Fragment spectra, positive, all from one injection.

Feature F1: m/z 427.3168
m/z 95.0857[4] <C7H11+>;107.0856[4];109.1014[4];121.1013[7];123.0805[6];130.0500[17] <C5H8NO3+>;133.1012[3];135.1170[4];149.0962[3];159.0767[73] <C6H11N2O3+>;167.1069[7] <C10H15O2+>;168.1103[6];177.1277[4];324.3266[100] <C21H42NO+ loss of C2HNO4>;409.3068[7] <C23H41N2O4+ loss of H2O>;427.3171[12] <precursor>
What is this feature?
Tentative composition C23H43N2O5+. (p = 0.57). RT 10.4 min.

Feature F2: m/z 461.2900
m/z 81.0701[14] <C6H9+>;91.0544[11] <C7H7+>;93.0700[25] <C7H9+>;95.0856[12] <C7H11+>;97.0648[11] <C6H9O+>;101.0598[15] <C5H9O2+>;105.0700[17] <C8H9+>;107.0856[21] <C8H11+>;109.0649[16] <C7H9O+>;109.1013[14] <C8H13+>;117.0698[9] <C9H9+>;119.0856[20] <C9H11+>;121.0649[16] <C8H9O+>;121.1013[17];123.0806[28];131.0857[18];133.1013[37];135.0807[17] <C9H11O+>;135.1170[16] <C10H15+>;139.0754[9] <C8H11O2+>;145.1013[42] <C11H13+>;147.1171[23] <C11H15+>;149.0964[23] <C10H13O+>;151.1120[78] <C10H15O+>;159.1171[54] <C12H15+>;163.1119[38] <C11H15O+>;175.1119[23] <C12H15O+>;177.1277[42] <C12H17O+>;181.0862[18] <C10H13O3+>;187.1119[10] <C13H15O+>;193.1225[50] <C12H17O2+>;205.1226[24] <C13H17O2+>;219.1383[23] <C14H19O2+>;237.1485[68] <C14H21O3+>;251.1644[100] <C15H23O3+>;411.2548[10]
Identity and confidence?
The ion is C27H41O6+. (p = 0.99). RT 10.5 min.

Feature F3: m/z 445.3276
m/z 102.0551[22] <C4H8NO2+>;120.0656[100] <C4H10NO3+>;130.0500[20] <C5H8NO3+>;159.0766[95] <C6H11N2O3+>;201.0871[5] <C8H13N2O4+>;280.2637[6] <C18H34NO+ loss of C5H11NO5>;298.2742[7] <C18H36NO2+ loss of C5H9NO4>;326.2692[8] <C19H36NO3+ loss of C4H9NO3>;409.3065[11] <C23H41N2O4+ loss of 2 H2O>;427.3170[31] <C23H43N2O5+ loss of H2O>
Identity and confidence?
C23H45N2O6+; most likely C23H44N2O6 as [M+H]+. No structure assigned. Likely class: Carboxylic acids and derivatives. (p = 1.00). RT 10.4 min.

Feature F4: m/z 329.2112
m/z 79.0546[38] <C6H7+>;81.0702[49] <C6H9+>;91.0544[47] <C7H7+>;93.0701[38] <C7H9+>;95.0857[42] <C7H11+>;105.0700[77] <C8H9+>;107.0856[32] <C8H11+>;109.0650[34] <C7H9O+>;109.1014[36] <C8H13+>;117.0700[38] <C9H9+>;119.0857[62] <C9H11+>;121.0651[25] <C8H9O+>;121.1013[27];129.0702[40] <C10H9+>;131.0857[57];133.0650[25] <C9H9O+ loss of C12H20O2>;133.1013[36];143.0858[42] <C11H11+ loss of C10H18O3>;145.1014[35] <C11H13+ loss of C10H16O3>;147.0806[32] <C10H11O+ loss of C11H18O2>;149.0966[24] <C10H13O+ loss of C11H16O2>;155.0856[24] <C12H11+ loss of C9H18O3>;157.1015[31] <C12H13+ loss of C9H16O3>;159.1171[36] <C12H15+ loss of C9H14O3>;167.0856[24] <C13H11+ loss of C8H18O3>;169.1013[31] <C13H13+ loss of C8H16O3>;171.1171[37] <C13H15+ loss of C8H14O3>;181.1011[38] <C14H13+ loss of C7H16O3>;183.1171[28] <C14H15+ loss of C7H14O3>;185.1326[38] <C14H17+ loss of C7H12O3>;195.1172[34] <C15H15+ loss of C6H14O3>;209.1332[27] <C16H17+ loss of C5H12O3>;251.1798[67] <C19H23+ loss of C2H6O3>;279.1745[29] <C20H23O+ loss of CH6O2>;297.1852[86] <C20H25O2+ loss of CH4O>;329.2123[100] <precursor>
Best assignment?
The ion is C21H29O3+. (p = 1.00). RT 10.4 min.

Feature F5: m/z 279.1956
m/z 79.0545[30] <C6H7+>;81.0701[37] <C6H9+ loss of C11H18O3>;91.0544[24] <C7H7+ loss of C10H20O3>;93.0701[41] <C7H9+ loss of C10H18O3>;95.0856[38] <C7H11+ loss of C10H16O3>;97.0651[18] <C6H9O+ loss of C11H18O2>;105.0701[20] <C8H9+ loss of C9H18O3>;107.0857[22] <C8H11+ loss of C9H16O3>;109.0649[15] <C7H9O+ loss of C10H18O2>;109.1013[45] <C8H13+ loss of C9H14O3>;111.0441[22] <C6H7O2+ loss of C11H20O>;111.0808[22] <C7H11O+ loss of C10H16O2>;115.0755[14] <C6H11O2+ loss of C11H16O>;117.0701[27] <C9H9+ loss of C8H18O3>;119.0856[29] <C9H11+ loss of C8H16O3>;121.1012[42];123.0806[54];131.0857[50];133.1013[27];135.1166[15] <C10H15+ loss of C7H12O3>;137.0962[27] <C9H13O+ loss of C8H14O2>;143.0703[17] <C7H11O3+ loss of C10H16>;145.1014[45] <C11H13+ loss of C6H14O3>;147.1168[16] <C11H15+ loss of C6H12O3>;149.0234[25];149.0964[27] <C10H13O+ loss of C7H14O2>;159.1170[36] <C12H15+ loss of C5H12O3>;163.1119[30] <C11H15O+ loss of C6H12O2>;173.0969[14];173.1326[20] <C13H17+ loss of C4H10O3>;177.1273[14] <C12H17O+ loss of C5H10O2>;201.1641[88] <C15H21+ loss of C2H6O3>;219.1747[33] <C15H23O+ loss of C2H4O2>;229.1591[38] <C16H21O+ loss of CH6O2>;247.1696[100] <C16H23O2+ loss of CH4O>;279.1972[15] <precursor>
What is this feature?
The ion is C17H27O3+. (p = 0.99). RT 10.4 min.

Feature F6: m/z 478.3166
m/z 81.0701[7] <C6H9+>;93.0699[10] <C7H9+>;95.0856[5] <C7H11+>;97.0648[6] <C6H9O+>;101.0599[10] <C5H9O2+>;105.0699[8] <C8H9+>;107.0856[8] <C8H11+>;109.0650[6] <C7H9O+>;109.1012[6] <C8H13+>;111.0805[5] <C7H11O+>;119.0856[7] <C9H11+>;121.0650[5] <C8H9O+>;121.1013[7];123.0806[12];131.0856[9];133.1013[21];135.0806[6] <C9H11O+>;139.0754[6] <C8H11O2+>;145.1014[10] <C11H13+>;147.1171[12] <C11H15+>;149.0963[14] <C10H13O+>;151.1119[59] <C10H15O+>;159.1170[12] <C12H15+>;163.1119[8] <C11H15O+>;165.1275[5] <C11H17O+>;173.1328[5] <C13H17+>;175.1119[16] <C12H15O+>;177.1275[11] <C12H17O+>;193.1225[41] <C12H17O2+>;205.1227[5] <C13H17O2+>;219.1381[13] <C14H19O2+>;237.1485[25] <C14H21O3+>;251.1644[100] <C15H23O3+>;268.3003[10] <C18H38N+>;269.1754[6] <C15H25O4+>;461.2903[6] <C27H41O6+ loss of NH3>
What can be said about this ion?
The ion is C27H44NO6+. (p = 1.00). RT 10.5 min.

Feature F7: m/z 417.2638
m/z 79.0545[19] <C6H7+>;81.0701[13] <C6H9+>;91.0543[24] <C7H7+>;93.0701[28] <C7H9+>;95.0856[21] <C7H11+>;105.0700[37] <C8H9+>;107.0856[22] <C8H11+>;109.1012[22] <C8H13+>;119.0856[24] <C9H11+>;121.1013[16];123.0805[21];131.0857[30];133.1013[100];135.1170[30] <C10H15+>;145.1014[17] <C11H13+>;147.1170[92] <C11H15+>;149.0962[15] <C10H13O+>;149.1327[20] <C11H17+>;157.1012[13] <C12H13+>;159.1169[20] <C12H15+>;175.1119[44] <C12H15O+>;177.1276[17] <C12H17O+>;207.1380[37] <C13H19O2+>;209.1330[14] <C16H17+>;255.1383[21] <C17H19O2+ loss of C8H18O3>;257.1537[13] <C17H21O2+ loss of C8H16O3>;297.2217[14] <C21H29O+ loss of C4H8O4>;307.2054[13] <C22H27O+ loss of C3H10O4>;325.2163[31] <C22H29O2+ loss of C3H8O3>;339.2316[17] <C23H31O2+ loss of C2H6O3>;343.2273[50] <C22H31O3+ loss of C3H6O2>;357.2429[36] <C23H33O3+ loss of C2H4O2>;367.2277[25] <C24H31O3+ loss of CH6O2>;385.2383[32] <C24H33O4+ loss of CH4O>;399.2525[15] <C25H35O4+ loss of H2O>;417.2634[95] <precursor>
What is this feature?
The ion is C25H37O5+. (p = 0.99). RT 10.3 min.

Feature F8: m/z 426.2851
m/z 81.0702[6] <C6H9+>;83.0858[18] <C6H11+>;93.0700[12] <C7H9+>;95.0857[15] <C7H11+>;97.0650[8] <C6H9O+>;105.0700[8] <C8H9+>;107.0857[17] <C8H11+>;109.0650[9] <C7H9O+>;109.1014[10] <C8H13+>;111.0806[13] <C7H11O+>;111.1170[8] <C8H15+>;113.0598[5] <C6H9O2+>;119.0858[6] <C9H11+>;121.1013[54];123.0805[29];123.1169[7] <C9H15+>;125.0964[5] <C8H13O+>;133.1013[23];135.1169[5] <C10H15+>;137.0963[13] <C9H13O+>;139.0756[25] <C8H11O2+>;139.1119[19] <C9H15O+>;147.1170[20] <C11H15+>;149.0963[34] <C10H13O+>;151.1120[31] <C10H15O+>;163.1121[5] <C11H15O+>;167.1069[100] <C10H15O2+>;169.0863[5] <C9H13O3+>;175.1121[8] <C12H15O+>;179.1069[5] <C11H15O2+>;185.1175[27] <C10H17O3+>;193.1227[9] <C12H17O2+>;197.1171[6] <C11H17O3+>;207.1386[12] <C13H19O2+>;225.1487[37] <C13H21O3+>;373.2758[6]
Best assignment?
C23H40NO6+; most likely C23H36O6 as [M+NH4]+. No structure assigned. (p = 0.99). RT 10.4 min.

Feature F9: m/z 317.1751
m/z 79.0545[21] <C6H7+>;81.0701[16] <C6H9+>;87.0442[44] <C4H7O2+>;91.0543[19] <C7H7+>;93.0700[18] <C7H9+>;95.0492[100] <C6H7O+>;95.0856[23] <C7H11+>;97.0649[17] <C6H9O+>;101.0598[12] <C5H9O2+>;105.0700[34] <C8H9+>;107.0856[16] <C8H11+>;109.1013[9] <C8H13+>;113.0597[10] <C6H9O2+>;115.0391[20] <C5H7O3+>;117.0699[26] <C9H9+>;119.0856[20] <C9H11+ loss of C10H14O4>;121.0649[22] <C8H9O+ loss of C11H16O3>;121.1013[10];123.0805[30];129.0699[9] <C10H9+ loss of C9H16O4>;131.0856[25];133.1013[15];143.0856[9] <C11H11+ loss of C8H14O4>;145.1013[20] <C11H13+ loss of C8H12O4>;149.0963[23] <C10H13O+ loss of C9H12O3>;151.0755[28] <C9H11O2+ loss of C10H14O2>;159.1170[11] <C12H15+ loss of C7H10O4>;161.0963[11] <C11H13O+ loss of C8H12O3>;175.0756[12] <C11H11O2+ loss of C8H14O2>;177.0912[12] <C11H13O2+ loss of C8H12O2>;187.1483[29] <C14H19+ loss of C5H6O4>;189.0912[13] <C12H13O2+ loss of C7H12O2>;243.1382[42] <C16H19O2+ loss of C3H6O2>;257.1538[13] <C17H21O2+ loss of C2H4O2>;285.1489[15] <C18H21O3+ loss of CH4O>;317.1757[30] <precursor>
What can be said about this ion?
The ion is C19H25O4+. (p = 0.99). RT 10.4 min.

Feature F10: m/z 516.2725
m/z 79.0545[28] <C6H7+>;81.0702[39] <C6H9+>;91.0544[41] <C7H7+>;93.0701[48] <C7H9+>;95.0856[46] <C7H11+>;97.0650[28] <C6H9O+>;101.0598[48] <C5H9O2+>;105.0701[36] <C8H9+>;107.0857[42] <C8H11+>;109.1013[36] <C8H13+>;117.0701[36] <C9H9+>;119.0858[51] <C9H11+>;121.1014[42];123.0807[49];129.0700[46] <C10H9+>;131.0856[59];133.1014[72];135.1172[26] <C10H15+>;143.0858[44] <C11H11+>;145.1014[41] <C11H13+>;147.0804[48] <C10H11O+>;147.1170[39] <C11H15+>;149.0963[37] <C10H13O+>;151.0756[33] <C9H11O2+>;151.1119[48] <C10H15O+>;157.1012[29] <C12H13+>;159.1171[30] <C12H15+>;161.0961[48] <C11H13O+>;169.1015[32] <C13H13+>;187.1484[26] <C14H19+>;189.0912[39] <C12H13O2+>;193.1226[50] <C12H17O2+>;221.1171[100] <C13H17O3+>;223.1323[28] <C13H19O3+>;229.1226[59] <C15H17O2+>;271.1704[28] <C18H23O2+>
What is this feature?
The ion is C27H43KNO6+. Another ion of the same compound would help confirm this. (p = 0.93). RT 10.5 min.

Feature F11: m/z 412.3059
m/z 79.0545[9] <C6H7+>;81.0701[11] <C6H9+>;91.0543[18] <C7H7+>;93.0700[12] <C7H9+>;95.0856[12] <C7H11+>;97.0649[11] <C6H9O+>;99.0442[100] <C5H7O2+>;101.0598[36] <C5H9O2+>;105.0700[12] <C8H9+>;107.0856[12] <C8H11+>;109.1013[13] <C8H13+>;113.0597[6] <C6H9O2+>;117.0700[18] <C9H9+>;119.0856[14] <C9H11+>;121.1013[11];123.0806[9];123.1169[8] <C9H15+>;129.0549[17] <C6H9O3+>;129.0698[14] <C10H9+>;131.0704[78] <C6H11O3+>;131.0852[24];133.1013[12];135.1169[6] <C10H15+>;139.0755[7] <C8H11O2+>;143.0856[11] <C11H11+>;145.1014[19] <C11H13+>;147.1170[7] <C11H15+>;157.1013[9] <C12H13+>;159.1170[12] <C12H15+>;169.1012[10] <C13H13+>;171.1171[9] <C13H15+>;185.1326[7] <C14H17+>;187.1482[26] <C14H19+>;201.1641[8] <C15H21+>;263.1798[10];281.1901[7] <C20H25O+ loss of C3H17NO4>
What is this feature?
The ion is C23H42NO5+. (p = 0.99). RT 10.4 min.

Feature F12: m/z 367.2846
m/z 81.0701[40] <C6H9+>;83.0858[44] <C6H11+>;93.0700[20] <C7H9+>;95.0856[55] <C7H11+>;97.0649[20] <C6H9O+>;97.1013[31] <C7H13+>;99.0805[18];107.0856[46] <C8H11+>;109.1013[100] <C8H13+>;111.0442[64];111.1168[22] <C8H15+>;113.0598[45];119.0857[23] <C9H11+>;121.1012[66];123.0805[42];123.1169[89] <C9H15+>;125.0963[26] <C8H13O+>;133.1013[27];135.1170[34] <C10H15+>;137.0963[32] <C9H13O+>;139.1117[20] <C9H15O+>;147.1169[21] <C11H15+>;149.1329[26] <C11H17+>;151.1119[28] <C10H15O+>;153.0913[24] <C9H13O2+>;155.1066[23] <C9H15O2+>;161.1329[17] <C12H17+>;163.1485[19] <C12H19+>;195.1383[20] <C12H19O2+ loss of C10H20O2>;209.1537[21] <C13H21O2+ loss of C9H18O2>;223.1689[17] <C14H23O2+ loss of C8H16O2>;237.1850[18];303.2687[23];321.2792[40];331.2633[42] <C22H35O2+ loss of 2 H2O>;349.2743[40] <C22H37O3+ loss of H2O>
What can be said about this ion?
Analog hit: FA 18:1;O2 | [M+H-H2O]+ | delta +70.0419 | +C4H6O. That gives C22H39O4+. The scaffold is a hypothesis. RT 10.5 min.

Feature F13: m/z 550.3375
m/z 81.0701[5] <C6H9+>;91.0543[8] <C7H7+>;93.0700[4];107.0856[3];109.0649[17] <C7H9O+>;109.1013[34] <C8H13+>;123.0441[5] <C7H7O2+>;133.1013[10];137.0598[24] <C8H9O2+>;147.1169[4];151.0756[4];151.1119[21] <C10H15O+>;155.0704[20] <C8H11O3+>;165.0548[7] <C9H9O3+>;169.0861[100] <C9H13O3+>;175.1119[12] <C12H15O+>;183.0655[5] <C9H11O4+>;193.1225[17] <C12H17O2+>;197.0810[36] <C10H13O4+>;211.1330[11] <C12H19O3+>;215.0916[11] <C10H15O5+>;319.2270[3];473.2905[9] <C28H41O6+ loss of C2H7NO2>
What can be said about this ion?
Tentative composition C30H48NO8+. (p = 0.80). RT 10.3 min.

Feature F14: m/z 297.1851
m/z 79.0545[25] <C6H7+>;81.0701[21] <C6H9+>;91.0543[30] <C7H7+>;93.0700[23] <C7H9+>;95.0857[23] <C7H11+>;105.0700[61] <C8H9+ loss of C12H16O2>;107.0856[27] <C8H11+ loss of C12H14O2>;109.1013[29] <C8H13+ loss of C12H12O2>;117.0700[25] <C9H9+ loss of C11H16O2>;119.0858[20] <C9H11+ loss of C11H14O2>;121.1014[15];123.0805[18];129.0700[31] <C10H9+ loss of C10H16O2>;131.0856[35];133.0650[19] <C9H9O+ loss of C11H16O>;133.1013[15];143.0857[32] <C11H11+ loss of C9H14O2>;145.1014[39] <C11H13+ loss of C9H12O2>;147.1169[15] <C11H15+ loss of C9H10O2>;151.0756[35] <C9H11O2+ loss of C11H14>;155.0857[19] <C12H11+ loss of C8H14O2>;157.1014[26] <C12H13+ loss of C8H12O2>;159.1169[22] <C12H15+ loss of C8H10O2>;167.0856[17] <C13H11+ loss of C7H14O2>;169.1012[27] <C13H13+ loss of C7H12O2>;171.1171[29] <C13H15+ loss of C7H10O2>;173.1325[13] <C13H17+ loss of C7H8O2>;181.1015[28] <C14H13+ loss of C6H12O2>;183.1171[20] <C14H15+ loss of C6H10O2>;195.1170[25] <C15H15+ loss of C5H10O2>;197.1327[17] <C15H17+ loss of C5H8O2>;209.1331[24] <C16H17+ loss of C4H8O2>;223.1487[17] <C17H19+ loss of C3H6O2>;251.1798[75] <C19H23+ loss of CH2O2>;279.1747[22] <C20H23O+ loss of H2O>;297.1854[100] <precursor>
Best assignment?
The ion is C20H25O2+. (p = 1.00). RT 10.4 min.

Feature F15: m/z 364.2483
m/z 79.0545[38] <C6H7+>;81.0701[65] <C6H9+>;91.0544[56] <C7H7+>;93.0701[57] <C7H9+>;95.0492[16] <C6H7O+>;95.0856[85] <C7H11+>;97.0650[32] <C6H9O+>;105.0700[70] <C8H9+>;107.0856[43] <C8H11+>;109.1012[29] <C8H13+>;117.0700[21] <C9H9+>;119.0857[69] <C9H11+>;121.1013[33];123.0805[16];131.0856[37];133.1013[60];135.0805[42] <C9H11O+>;135.1169[24] <C10H15+>;137.0963[13] <C9H13O+>;147.1169[16] <C11H15+>;149.0963[18] <C10H13O+>;151.1120[14] <C10H15O+>;159.0807[20] <C11H11O+>;159.1174[16] <C12H15+>;161.1327[100] <C12H17+>;171.1169[15] <C13H15+ loss of C8H19NO4>;177.0912[40] <C11H13O2+ loss of C10H21NO2>;179.1432[39] <C12H19O+ loss of C9H15NO3>;187.1484[23] <C14H19+ loss of C7H15NO4>;205.0864[20] <C12H13O3+ loss of C9H21NO>;219.1015[15] <C13H15O3+ loss of C8H19NO>;237.1109[19];251.1801[15] <C19H23+ loss of C2H11NO4>;273.1489[15];279.1983[19] <C20H25N+•>;347.2219[27] <C21H31O4+ loss of NH3>
Best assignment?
C21H34NO4+; most likely C21H30O4 as [M+NH4]+. No structure assigned. (p = 0.92). RT 10.4 min.

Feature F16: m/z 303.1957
m/z 79.0545[15] <C6H7+>;81.0702[11] <C6H9+>;91.0543[13] <C7H7+>;93.0700[12] <C7H9+>;95.0857[7] <C7H11+>;97.0649[9] <C6H9O+>;101.0598[100] <C5H9O2+>;105.0700[18] <C8H9+ loss of C11H18O3>;107.0491[5] <C7H7O+ loss of C12H20O2>;107.0856[7] <C8H11+ loss of C11H16O3>;109.0649[6] <C7H9O+ loss of C12H18O2>;113.0599[8] <C6H9O2+ loss of C13H18O>;117.0700[26] <C9H9+ loss of C10H18O3>;119.0856[7] <C9H11+ loss of C10H16O3>;121.1016[5];123.0805[12];129.0547[67] <C6H9O3+ loss of C13H18>;131.0857[26];133.0651[4] <C9H9O+ loss of C10H18O2>;133.1015[5];143.0856[6] <C11H11+ loss of C8H16O3>;145.1012[8] <C11H13+ loss of C8H14O3>;149.0963[20] <C10H13O+ loss of C9H14O2>;151.0756[8] <C9H11O2+ loss of C10H16O>;155.0856[5] <C12H11+ loss of C7H16O3>;157.1014[6] <C12H13+ loss of C7H14O3>;159.1170[22] <C12H15+ loss of C7H12O3>;161.0961[7] <C11H13O+ loss of C8H14O2>;169.1011[8] <C13H13+ loss of C6H14O3>;177.0911[12] <C11H13O2+ loss of C8H14O>;183.1172[5] <C14H15+ loss of C5H12O3>;189.0911[5] <C12H13O2+ loss of C7H14O>;211.1484[10] <C16H19+ loss of C3H8O3>;243.1746[5] <C17H23O+ loss of C2H4O2>;271.1689[6] <C18H23O2+ loss of CH4O>;303.1943[11] <precursor>
Which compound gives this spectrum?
The ion is C19H27O3+. (p = 1.00). RT 10.5 min.

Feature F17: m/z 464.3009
m/z 81.0701[3];87.0442[13] <C4H7O2+>;91.0543[4];93.0700[12] <C7H9+>;105.0700[6] <C8H9+>;107.0856[7] <C8H11+>;109.0650[4] <C7H9O+>;111.0806[3];119.0858[3];123.0806[3];131.0856[5];133.1013[22];147.1170[12] <C11H15+>;149.0963[16] <C10H13O+>;151.1119[90] <C10H15O+>;175.1120[16] <C12H15O+>;193.1225[45] <C12H17O2+>;237.1488[100] <C14H21O3+>;255.1592[10] <C14H23O4+>;447.2746[4] <C26H39O6+ loss of NH3>
Which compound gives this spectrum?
The ion is C26H42NO6+. (p = 1.00). RT 10.3 min.

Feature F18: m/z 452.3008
m/z 81.0702[10] <C6H9+>;91.0543[12] <C7H7+>;93.0701[16] <C7H9+>;95.0858[14] <C7H11+>;97.0650[14] <C6H9O+>;99.0442[9] <C5H7O2+>;101.0598[10] <C5H9O2+>;105.0700[16] <C8H9+>;107.0857[15] <C8H11+>;109.0651[16] <C7H9O+>;109.1013[19] <C8H13+>;111.0807[10] <C7H11O+>;119.0859[14] <C9H11+>;121.1015[19];123.0806[55];124.0839[12];131.0856[19];133.1014[67];137.0962[13] <C9H13O+>;139.0755[16] <C8H11O2+>;147.1170[56] <C11H15+>;149.0961[12] <C10H13O+>;151.0759[10] <C9H11O2+>;151.1120[85] <C10H15O+>;153.0910[9] <C9H13O2+>;159.1173[9] <C12H15+>;163.1121[9] <C11H15O+>;165.1275[12] <C11H17O+>;169.0864[21] <C9H13O3+>;175.1120[23] <C12H15O+>;179.1072[11] <C11H15O2+>;193.1226[30] <C12H17O2+>;207.1382[42] <C13H19O2+>;211.1324[11] <C12H19O3+>;225.1488[100] <C13H21O3+>;385.2011[18]
What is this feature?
C25H42NO6+; most likely C25H38O6 as [M+NH4]+. No structure assigned. Likely class: Fatty Acyls. (p = 0.95). RT 10.3 min.

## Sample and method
Organism or sample type: Pseudo-nitzschia cuspidata
Acquired on: Q Exactive
Study design: Cultures of the diatom Pseudo-nitzschia cuspidata treated with jasmonic acid were analysed by LC-MS on a Q Exactive, alongside domoic acid and related standards, blanks and QC runs.
Treatment: jasmonic acid
Method: Q Exactive
Dataset: 220420 PcuspJA EnvMetabOrbi
